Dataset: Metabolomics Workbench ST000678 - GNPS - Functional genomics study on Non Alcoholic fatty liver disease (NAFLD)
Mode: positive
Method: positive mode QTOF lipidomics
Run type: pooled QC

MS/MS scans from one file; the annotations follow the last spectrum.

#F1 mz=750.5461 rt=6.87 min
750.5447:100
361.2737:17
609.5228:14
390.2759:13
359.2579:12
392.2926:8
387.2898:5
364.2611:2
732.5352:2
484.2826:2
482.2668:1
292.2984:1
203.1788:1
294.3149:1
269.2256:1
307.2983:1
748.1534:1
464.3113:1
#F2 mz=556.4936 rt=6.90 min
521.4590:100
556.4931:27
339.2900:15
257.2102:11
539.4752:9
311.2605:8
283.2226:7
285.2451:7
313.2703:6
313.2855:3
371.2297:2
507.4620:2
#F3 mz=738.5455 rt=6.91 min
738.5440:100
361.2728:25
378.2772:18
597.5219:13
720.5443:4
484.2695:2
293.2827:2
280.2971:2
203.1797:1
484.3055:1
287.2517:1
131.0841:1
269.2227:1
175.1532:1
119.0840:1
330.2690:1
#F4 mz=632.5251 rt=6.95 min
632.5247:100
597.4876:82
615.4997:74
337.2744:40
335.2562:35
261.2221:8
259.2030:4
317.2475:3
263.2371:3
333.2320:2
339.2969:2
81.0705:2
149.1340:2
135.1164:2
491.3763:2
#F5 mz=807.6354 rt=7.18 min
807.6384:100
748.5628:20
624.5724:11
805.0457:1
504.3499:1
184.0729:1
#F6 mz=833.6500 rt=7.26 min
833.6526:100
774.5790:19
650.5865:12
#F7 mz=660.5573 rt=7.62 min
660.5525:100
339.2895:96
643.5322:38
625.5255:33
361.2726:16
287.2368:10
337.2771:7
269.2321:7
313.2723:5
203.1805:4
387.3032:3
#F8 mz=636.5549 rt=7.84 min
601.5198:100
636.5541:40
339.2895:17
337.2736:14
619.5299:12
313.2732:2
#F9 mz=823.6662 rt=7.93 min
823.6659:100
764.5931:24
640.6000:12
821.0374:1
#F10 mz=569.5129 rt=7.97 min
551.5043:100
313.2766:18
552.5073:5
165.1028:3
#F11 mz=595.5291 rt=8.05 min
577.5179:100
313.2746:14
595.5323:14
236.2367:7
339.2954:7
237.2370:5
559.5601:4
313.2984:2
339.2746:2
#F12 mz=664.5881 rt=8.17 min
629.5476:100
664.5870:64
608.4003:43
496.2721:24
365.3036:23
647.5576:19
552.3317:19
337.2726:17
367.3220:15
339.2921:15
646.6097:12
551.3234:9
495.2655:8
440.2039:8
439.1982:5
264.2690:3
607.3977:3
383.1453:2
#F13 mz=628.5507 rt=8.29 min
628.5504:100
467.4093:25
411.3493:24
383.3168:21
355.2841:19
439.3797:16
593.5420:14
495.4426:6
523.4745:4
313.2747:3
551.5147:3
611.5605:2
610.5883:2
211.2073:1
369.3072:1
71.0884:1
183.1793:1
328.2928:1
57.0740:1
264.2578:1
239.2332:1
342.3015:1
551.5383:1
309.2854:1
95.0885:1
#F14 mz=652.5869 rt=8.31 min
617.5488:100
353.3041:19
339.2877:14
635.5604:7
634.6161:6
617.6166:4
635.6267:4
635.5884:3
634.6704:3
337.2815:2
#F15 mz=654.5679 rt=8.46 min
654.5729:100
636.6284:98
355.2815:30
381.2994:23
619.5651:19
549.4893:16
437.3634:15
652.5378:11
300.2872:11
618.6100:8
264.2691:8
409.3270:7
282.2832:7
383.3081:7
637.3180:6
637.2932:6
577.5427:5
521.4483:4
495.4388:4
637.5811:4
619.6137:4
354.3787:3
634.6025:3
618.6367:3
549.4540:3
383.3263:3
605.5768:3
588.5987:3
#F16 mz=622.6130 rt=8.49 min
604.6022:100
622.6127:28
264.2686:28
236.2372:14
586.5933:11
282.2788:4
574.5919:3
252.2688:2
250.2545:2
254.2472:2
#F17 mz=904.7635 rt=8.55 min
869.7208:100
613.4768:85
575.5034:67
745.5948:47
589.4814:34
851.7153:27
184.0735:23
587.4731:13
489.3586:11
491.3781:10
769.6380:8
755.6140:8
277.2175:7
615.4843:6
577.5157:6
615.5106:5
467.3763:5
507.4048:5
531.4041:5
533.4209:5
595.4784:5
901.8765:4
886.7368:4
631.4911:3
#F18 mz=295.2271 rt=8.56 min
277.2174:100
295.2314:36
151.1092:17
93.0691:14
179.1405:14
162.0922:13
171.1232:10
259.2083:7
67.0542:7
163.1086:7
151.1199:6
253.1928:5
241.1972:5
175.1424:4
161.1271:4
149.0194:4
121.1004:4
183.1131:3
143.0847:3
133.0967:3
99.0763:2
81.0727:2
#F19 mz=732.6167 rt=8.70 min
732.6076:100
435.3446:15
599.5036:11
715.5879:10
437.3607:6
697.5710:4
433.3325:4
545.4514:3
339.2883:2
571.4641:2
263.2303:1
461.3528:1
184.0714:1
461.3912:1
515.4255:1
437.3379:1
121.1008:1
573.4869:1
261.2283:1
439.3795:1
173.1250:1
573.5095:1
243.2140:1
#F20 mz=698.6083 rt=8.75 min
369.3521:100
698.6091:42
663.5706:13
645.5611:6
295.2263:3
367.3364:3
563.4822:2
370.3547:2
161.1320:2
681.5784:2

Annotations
F1 (750.5461): [M+H]+ of PE O-38:6, C43H76NO7P.
Peak formulas, by exact mass: m/z 750.5447 C43H77NO7P+ precursor; m/z 732.5352 C43H75NO6P+ loss of H2O; m/z 609.5228 C41H69O3+; m/z 484.2826 C25H43NO6P+; m/z 482.2668 C25H41NO6P+; m/z 390.2759 C20H41NO4P+; m/z 387.2898 C25H39O3+; m/z 364.2611 C18H39NO4P+; m/z 361.2737 C23H37O3+; m/z 359.2579 C23H35O3+; m/z 292.2984 C20H38N+; m/z 203.1788 C15H23+
F2 (556.4936): C33H66NO5+; most likely C33H62O5 as [M+NH4]+. No structure assigned. Class: Glycerolipids.
Peak formulas, by exact mass: m/z 556.4931 C33H66NO5+ precursor; m/z 521.4590 C33H61O4+ loss of H2O + NH3; m/z 339.2900 C21H39O3+; m/z 257.2102 C15H29O3+
F3 (738.5455): C42H77NO7P+; most likely C42H76NO7P as [M+H]+. No structure assigned.
Peak formulas, by exact mass: m/z 738.5440 C42H77NO7P+ precursor; m/z 597.5219 C40H69O3+; m/z 361.2728 C23H37O3+; m/z 293.2827 C20H37O+; m/z 203.1797 C15H23+
F4 (632.5251): diacylglycerol; DG 18:2_18:3; C39H66O5; [M+NH4]+. Chain lengths come from the fragments; sn-positions and double-bond positions are open.
Peak formulas, by exact mass: m/z 632.5247 C39H70NO5+ precursor; m/z 615.4997 C39H67O5+ loss of NH3; m/z 597.4876 C39H65O4+ loss of H2O + NH3; m/z 337.2744 C21H37O3+; m/z 335.2562 C21H35O3+; m/z 261.2221 C18H29O+
F5 (807.6354): [M+Na]+ of SM 40:2;O2, C45H89N2O6P.
Peak formulas, by exact mass: m/z 807.6384 C45H89N2NaO6P+ precursor; m/z 748.5628 C42H80NNaO6P+ loss of C3H9N; m/z 624.5724 C42H74NO2+
F6 (833.6500): [M+Na]+ of SM 42:3;O2, C47H91N2O6P.
Peak formulas, by exact mass: m/z 833.6526 C47H91N2NaO6P+ precursor; m/z 774.5790 C44H82NNaO6P+ loss of C3H9N
F7 (660.5573): C41H74NO5+; most likely C41H70O5 as [M+NH4]+. No structure assigned.
Peak formulas, by exact mass: m/z 660.5525 C41H74NO5+ precursor; m/z 643.5322 C41H71O5+ loss of NH3; m/z 361.2726 C23H37O3+; m/z 339.2895 C21H39O3+; m/z 313.2723 C19H37O3+; m/z 287.2368 C20H31O+
F8 (636.5549): C39H74NO5+; most likely C39H70O5 as [M+NH4]+. No structure assigned.
Peak formulas, by exact mass: m/z 636.5541 C39H74NO5+ precursor; m/z 619.5299 C39H71O5+ loss of NH3; m/z 601.5198 C39H69O4+ loss of H2O + NH3; m/z 339.2895 C21H39O3+; m/z 337.2736 C21H37O3+
F9 (823.6662): C46H93N2NaO6P+; most likely C46H93N2O6P as [M+Na]+. No structure assigned. Class: Sphingolipids.
Peak formulas, by exact mass: m/z 823.6659 C46H93N2NaO6P+ precursor; m/z 764.5931 C43H84NNaO6P+ loss of C3H9N
F10 (569.5129): Best ion formula, uncertain: C35H69O5+.
Peak formulas, by exact mass: m/z 551.5043 C35H67O4+ loss of H2O
F11 (595.5291): C37H71O5+; most likely C37H70O5 as [M+H]+. No structure assigned. Class: Glycerolipids.
Peak formulas, by exact mass: m/z 595.5323 C37H71O5+ precursor; m/z 577.5179 C37H69O4+ loss of H2O; m/z 313.2746 C19H37O3+
F12 (664.5881): C41H78NO5+; most likely C41H74O5 as [M+NH4]+. No structure assigned. Class: Glycerolipids.
Peak formulas, by exact mass: m/z 664.5870 C41H78NO5+ precursor; m/z 647.5576 C41H75O5+ loss of NH3; m/z 629.5476 C41H73O4+ loss of H2O + NH3; m/z 367.3220 C23H43O3+; m/z 365.3036 C23H41O3+; m/z 339.2921 C24H37N+•; m/z 337.2726 C21H37O3+
F13 (628.5507): Ion formula C37H74NO6+; adduct and structure open. Class: Glycerolipids.
Peak formulas, by exact mass: m/z 628.5504 C37H74NO6+ precursor; m/z 467.4093 C29H55O4+; m/z 439.3797 C27H51O4+; m/z 383.3168 C23H43O4+; m/z 355.2841 C21H39O4+; m/z 313.2747 C19H37O3+
F14 (652.5869): C40H78NO5+; most likely C40H74O5 as [M+NH4]+. No structure assigned. Class: Glycerolipids.
Peak formulas, by exact mass: m/z 635.5604 C40H75O5+ loss of NH3; m/z 617.5488 C40H73O4+ loss of H2O + NH3; m/z 353.3041 C22H41O3+; m/z 339.2877 C21H39O3+
F15 (654.5679): Level 3: TG 36:1 | C39H72O6 | [M+NH4]+. Only the total of carbons and double bonds is known.
Peak formulas, by exact mass: m/z 654.5729 C39H76NO6+ precursor; m/z 549.4893 C35H65O4+; m/z 495.4388 C31H59O4+; m/z 437.3634 C27H49O4+; m/z 381.2994 C23H41O4+; m/z 264.2691 C18H34N+
F16 (622.6130): Ion formula C40H80NO3+; adduct and structure open.
Peak formulas, by exact mass: m/z 622.6127 C40H80NO3+ precursor; m/z 604.6022 C40H78NO2+ loss of H2O; m/z 586.5933 C40H76NO+ loss of 2 H2O; m/z 264.2686 C18H34N+; m/z 236.2372 C16H30N+
F17 (904.7635): C55H102NO8+; most likely C55H98O8 as [M+NH4]+. No structure assigned. Class: Glycerolipids.
Peak formulas, by exact mass: m/z 869.7208 C55H97O7+ loss of H2O + NH3; m/z 851.7153 C55H95O6+ loss of 2 H2O + NH3; m/z 745.5948 C46H81O7+; m/z 615.4843 C35H67O8+; m/z 589.4814 C37H65O5+; m/z 577.5157 C37H69O4+; m/z 575.5034 C37H67O4+; m/z 533.4209 C33H57O5+; m/z 531.4041 C33H55O5+; m/z 507.4048 C31H55O5+; m/z 489.3586 C30H49O5+; m/z 277.2175 C18H29O2+; m/z 184.0735 C9H12O4+•
F18 (295.2271): Ion formula C18H31O3+; adduct and structure open.
Peak formulas, by exact mass: m/z 277.2174 C18H29O2+ loss of H2O; m/z 93.0691 C7H9+; m/z 67.0542 C5H7+
F19 (732.6167): Level 3: TG 42:4 | C45H78O6 | [M+NH4]+.
Peak formulas, by exact mass: m/z 732.6076 C45H82NO6+ precursor; m/z 715.5879 C45H79O6+ loss of NH3; m/z 599.5036 C39H67O4+; m/z 573.4869 C37H65O4+; m/z 439.3795 C27H51O4+; m/z 437.3607 C27H49O4+; m/z 435.3446 C27H47O4+; m/z 433.3325 C27H45O4+; m/z 339.2883 C21H39O3+; m/z 121.1008 C9H13+
F20 (698.6083): C45H80NO4+; most likely C45H76O4 as [M+NH4]+. No structure assigned. Class: Steroids and steroid derivatives.
Peak formulas, by exact mass: m/z 698.6091 C45H80NO4+ precursor; m/z 663.5706 C45H75O3+ loss of H2O + NH3; m/z 645.5611 C45H73O2+ loss of 2 H2O + NH3; m/z 369.3521 C27H45+
